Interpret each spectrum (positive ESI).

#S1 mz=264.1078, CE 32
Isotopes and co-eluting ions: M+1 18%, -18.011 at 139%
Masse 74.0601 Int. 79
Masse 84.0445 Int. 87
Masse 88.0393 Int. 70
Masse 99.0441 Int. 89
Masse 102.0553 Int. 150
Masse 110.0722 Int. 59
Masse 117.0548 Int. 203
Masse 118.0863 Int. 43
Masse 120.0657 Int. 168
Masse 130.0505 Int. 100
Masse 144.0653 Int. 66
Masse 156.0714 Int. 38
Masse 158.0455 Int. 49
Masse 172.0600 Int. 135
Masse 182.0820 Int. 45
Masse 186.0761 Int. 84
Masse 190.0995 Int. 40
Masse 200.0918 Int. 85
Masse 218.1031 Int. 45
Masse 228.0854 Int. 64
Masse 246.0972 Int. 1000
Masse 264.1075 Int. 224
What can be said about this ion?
Likely formula C10H17NO7 ([M+H]+, ion C10H18NO7+). Class: Carboxylic acids and derivatives. tR 0.9 min.
Peak formulas, by exact mass: 264.1075: C10H18NO7+ (precursor); 246.0972: C10H16NO6+ (loss of H2O); 218.1031: C9H16NO5+ (loss of CH2O2); 200.0918: C9H14NO4+ (loss of CH2O2 + H2O); 186.0761: C8H12NO4+ (loss of C2H6O3); 182.0820: C9H12NO3+ (loss of CH6O4); 172.0600: C7H10NO4+ (loss of C3H8O3); 158.0455: C6H8NO4+; 144.0653: C6H10NO3+; 130.0505: C5H8NO3+; 120.0657: C4H10NO3+; 118.0863: C5H12NO2+; 117.0548: C5H9O3+; 102.0553: C4H8NO2+; 99.0441: C5H7O2+; 88.0393: C3H6NO2+; 84.0445: C4H6NO+; 74.0601: C3H8NO+

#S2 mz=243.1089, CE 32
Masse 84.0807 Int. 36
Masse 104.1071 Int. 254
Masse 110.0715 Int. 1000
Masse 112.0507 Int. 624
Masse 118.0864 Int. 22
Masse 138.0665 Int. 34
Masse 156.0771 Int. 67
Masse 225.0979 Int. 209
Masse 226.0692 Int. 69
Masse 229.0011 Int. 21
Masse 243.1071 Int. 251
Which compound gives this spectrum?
The ion is C9H15N4O4+. tR 0.9 min.
Peak formulas, by exact mass: 243.1071: C9H15N4O4+ (precursor); 225.0979: C9H13N4O3+ (loss of H2O); 156.0771: C6H10N3O2+ (loss of C3H5NO2); 112.0507: C4H6N3O+; 110.0715: C5H8N3+

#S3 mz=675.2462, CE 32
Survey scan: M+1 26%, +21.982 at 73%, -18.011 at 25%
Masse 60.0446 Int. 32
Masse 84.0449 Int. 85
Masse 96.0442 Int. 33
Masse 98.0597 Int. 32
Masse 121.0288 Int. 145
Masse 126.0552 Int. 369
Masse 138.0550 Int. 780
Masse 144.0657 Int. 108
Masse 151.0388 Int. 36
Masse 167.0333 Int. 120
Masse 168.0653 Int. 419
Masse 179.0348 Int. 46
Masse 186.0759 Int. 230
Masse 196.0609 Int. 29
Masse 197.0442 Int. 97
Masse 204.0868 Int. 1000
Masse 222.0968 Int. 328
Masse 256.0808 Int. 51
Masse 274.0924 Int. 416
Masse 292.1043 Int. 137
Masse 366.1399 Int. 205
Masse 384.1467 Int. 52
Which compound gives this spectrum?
Putatively 3'-SLN (C25H42N2O19, [M+H]+): CC(=O)NC1C(O)OC(CO)C(OC2OC(CO)C(O)C(OC3(C(=O)O)CC(O)C(NC(C)=O)C(C(O)C(O)CO)O3)C2O)C1O The isomer 6'-SLN (CC(=O)NC1C(O)OC(CO)C(OC2OC(COC3(C(=O)O)CC(O)C(NC(C)=O)C(C(O)C(O)CO)O3)C(O)C(O)C2O)C1O) fits about as well. Belongs to Organooxygen compounds. tR 0.9 min.
Peak formulas, by exact mass: 366.1399: C14H24NO10+; 274.0924: C11H16NO7+; 222.0968: C8H16NO6+; 204.0868: C8H14NO5+; 197.0442: C9H9O5+; 196.0609: C9H10NO4+; 186.0759: C8H12NO4+; 179.0348: C9H7O4+; 168.0653: C8H10NO3+; 167.0333: C8H7O4+; 151.0388: C8H7O3+; 144.0657: C6H10NO3+; 138.0550: C7H8NO2+; 126.0552: C6H8NO2+; 121.0288: C7H5O2+; 98.0597: C5H8NO+; 96.0442: C5H6NO+; 84.0449: C4H6NO+

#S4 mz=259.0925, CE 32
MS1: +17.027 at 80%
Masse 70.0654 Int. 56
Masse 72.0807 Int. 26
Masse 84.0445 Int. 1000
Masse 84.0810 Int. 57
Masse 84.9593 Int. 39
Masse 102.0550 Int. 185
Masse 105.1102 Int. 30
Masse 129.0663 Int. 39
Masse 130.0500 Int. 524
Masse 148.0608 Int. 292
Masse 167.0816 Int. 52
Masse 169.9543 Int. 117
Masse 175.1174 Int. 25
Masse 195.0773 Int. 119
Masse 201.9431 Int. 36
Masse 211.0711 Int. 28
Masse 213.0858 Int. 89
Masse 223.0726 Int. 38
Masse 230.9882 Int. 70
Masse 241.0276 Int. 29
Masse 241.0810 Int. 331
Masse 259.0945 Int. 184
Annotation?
The ion is C10H15N2O6+. Class: Carboxylic acids and derivatives. tR 0.9 min.
Peak formulas, by exact mass: 259.0945: C10H15N2O6+ (precursor); 195.0773: C9H11N2O3+ (loss of CH2O2 + H2O); 167.0816: C8H11N2O2+ (loss of C2H4O4); 148.0608: C5H10NO4+; 130.0500: C5H8NO3+; 102.0550: C4H8NO2+; 84.0810: C5H10N+; 84.0445: C4H6NO+; 70.0654: C4H8N+

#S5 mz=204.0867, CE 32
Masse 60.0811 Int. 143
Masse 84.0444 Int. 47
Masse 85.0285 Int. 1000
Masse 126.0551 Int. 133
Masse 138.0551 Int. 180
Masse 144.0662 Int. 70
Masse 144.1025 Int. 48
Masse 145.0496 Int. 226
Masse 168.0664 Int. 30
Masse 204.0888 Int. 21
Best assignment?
The ion is C8H14NO5+. tR 0.9 min.
Chance of each structure for C8H13NO5 [M+H]+: 5% CC1=NC2C(O1)OC(CO)C(O)C2O; 4% N2-Acetyl-aminoadipate, CC(=O)NC(CCCC(=O)O)C(=O)O; 4% CC(=O)NC1C2OCC(O2)C(O)C1O; 87% none of these
Peak formulas, by exact mass: 204.0888: C8H14NO5+ (precursor); 145.0496: C6H9O4+ (loss of C2H5NO); 144.0662: C6H10NO3+ (loss of C2H4O2); 138.0551: C7H8NO2+ (loss of CH6O3); 126.0551: C6H8NO2+ (loss of C2H6O3); 85.0285: C4H5O2+; 84.0444: C4H6NO+; 60.0811: C3H10N+

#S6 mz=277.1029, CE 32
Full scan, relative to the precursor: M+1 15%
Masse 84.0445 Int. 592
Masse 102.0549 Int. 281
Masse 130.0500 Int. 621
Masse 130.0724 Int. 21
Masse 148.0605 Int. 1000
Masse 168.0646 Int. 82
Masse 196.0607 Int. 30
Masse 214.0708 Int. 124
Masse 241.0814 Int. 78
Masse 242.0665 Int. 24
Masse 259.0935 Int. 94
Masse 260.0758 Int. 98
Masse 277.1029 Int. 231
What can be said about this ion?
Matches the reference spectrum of .gamma.-Glutamyl-L-glutamic Acid. Formula C10H16N2O7, ion [M+H]+, structure NC(CCC(=O)NC(CCC(=O)O)C(=O)O)C(=O)O. No standard was run, so an isomer is possible. Compound class: Carboxylic acids and derivatives. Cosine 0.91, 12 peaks. tR 0.9 min.
Peak formulas, by exact mass: 277.1029: C10H17N2O7+ (precursor); 260.0758: C10H14NO7+ (loss of NH3); 259.0935: C10H15N2O6+ (loss of H2O); 242.0665: C10H12NO6+ (loss of H2O + NH3); 241.0814: C10H13N2O5+ (loss of 2 H2O); 214.0708: C9H12NO5+ (loss of CH5NO2); 196.0607: C9H10NO4+ (loss of CH7NO3); 148.0605: C5H10NO4+; 130.0500: C5H8NO3+; 102.0549: C4H8NO2+; 84.0445: C4H6NO+

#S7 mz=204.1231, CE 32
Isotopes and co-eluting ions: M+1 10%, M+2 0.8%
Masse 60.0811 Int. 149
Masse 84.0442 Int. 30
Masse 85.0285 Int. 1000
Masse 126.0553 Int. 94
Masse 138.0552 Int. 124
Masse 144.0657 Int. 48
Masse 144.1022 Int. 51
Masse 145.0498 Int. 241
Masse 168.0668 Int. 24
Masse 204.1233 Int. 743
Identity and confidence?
The ion is C9H18NO4+. tR 0.9 min.
Peak formulas, by exact mass: 204.1233: C9H18NO4+ (precursor); 145.0498: C6H9O4+ (loss of C3H9N); 144.1022: C7H14NO2+ (loss of C2H4O2); 144.0657: C6H10NO3+ (loss of C3H8O); 138.0552: C7H8NO2+ (loss of C2H10O2); 126.0553: C6H8NO2+ (loss of C3H10O2); 85.0285: C4H5O2+; 60.0811: C3H10N+

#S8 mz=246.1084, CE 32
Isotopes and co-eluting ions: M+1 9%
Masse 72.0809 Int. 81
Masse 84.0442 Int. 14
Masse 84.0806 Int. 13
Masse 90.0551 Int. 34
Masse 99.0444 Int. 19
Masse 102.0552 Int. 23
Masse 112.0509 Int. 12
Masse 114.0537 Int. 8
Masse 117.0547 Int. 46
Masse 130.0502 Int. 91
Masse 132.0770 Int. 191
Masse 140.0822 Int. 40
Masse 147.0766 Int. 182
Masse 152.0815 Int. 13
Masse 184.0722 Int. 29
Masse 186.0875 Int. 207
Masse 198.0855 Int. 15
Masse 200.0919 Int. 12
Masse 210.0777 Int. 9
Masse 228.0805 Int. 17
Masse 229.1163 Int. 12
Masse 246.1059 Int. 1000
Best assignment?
Not annotated. tR 0.9 min.

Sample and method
Species: Homo sapiens
Mass spectrometer: Thermo Q Exactive HF-X Orbitrap
This injection: birth outcome: Not-live birth; material: seminal plasma; clinical group: low semen quality; chromatography: Reversed phase; Acquity UPLC HSS T3 C18 (100 x 2.1mm, 1.8um); seminal quality: LSQ
Project: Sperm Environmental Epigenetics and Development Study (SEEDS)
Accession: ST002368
